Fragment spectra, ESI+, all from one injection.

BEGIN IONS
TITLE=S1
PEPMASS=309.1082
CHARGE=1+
59.0492 26 C3H7O+
84.0444 12 C4H6NO+
85.0284 7 C4H5O2+
86.0964 8 C5H12N+
123.0804 11
126.0549 55 C6H8NO2+
202.0777 52
232.0815 22 C9H14NO6+ (C5H3N lost)
263.1026 8 C13H15N2O4+ (CH2O2 lost)
273.0870 17 C14H13N2O4+ (2 H2O lost)
277.0819 17 C13H13N2O5+ (CH4O lost)
291.0975 35 C14H15N2O5+ (H2O lost)
291.1339 17
309.1080 100 C14H17N2O6+ precursor
END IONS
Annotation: Ion formula C14H17N2O6+; adduct and structure open. RT 100 s.
Chance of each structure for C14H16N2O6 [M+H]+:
Indicaxanthin, O=C([O-])C1=CC(=CC=[N+]2CCCC2C(=O)O)CC(C(=O)O)N1 (0.10)
none of these (0.90)

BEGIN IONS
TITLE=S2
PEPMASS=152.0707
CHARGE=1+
70.0651 5 C4H8N+ (C4H2O2 lost)
79.0542 5 C6H7+ (C2H3NO2 lost)
82.0651 6 C5H8N+ (C3H2O2 lost)
83.0491 20 C5H7O+ (C3H3NO lost)
86.0964 13
110.0600 36 C6H8NO+ (C2H2O lost)
110.9753 9
124.0756 18 C7H10NO+ (CO lost)
128.9859 18
134.0600 5 C8H8NO+ (H2O lost)
134.0964 10
135.0552 14
146.9964 12
152.0706 100 C8H10NO2+ precursor
END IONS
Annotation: Ion formula C8H10NO2+; adduct and structure open. RT 103 s.

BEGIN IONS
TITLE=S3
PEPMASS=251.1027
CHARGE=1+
59.0492 11 C3H7O+
72.0808 2 C4H10N+
86.0964 4
101.0596 19 C5H9O2+
123.0804 21
129.1022 2
161.1073 9 C10H13N2+ (C2H2O4 lost)
189.1022 7 C11H13N2O+ (CH2O3 lost)
193.0861 2 C11H13O3+ (CH2N2O lost)
202.0777 7
205.1223 2
233.0921 11 C12H13N2O3+ (H2O lost)
233.1283 3
251.1027 100 C12H15N2O4+ precursor
END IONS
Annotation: Ion formula C12H15N2O4+; adduct and structure open. RT 102 s.

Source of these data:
MS platform: Orbitrap Exploris 120
Preparation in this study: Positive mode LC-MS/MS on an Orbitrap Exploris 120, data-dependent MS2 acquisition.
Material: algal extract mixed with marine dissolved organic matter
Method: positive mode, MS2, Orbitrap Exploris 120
Title: DOM Interlab LCMS Study - Lab 19
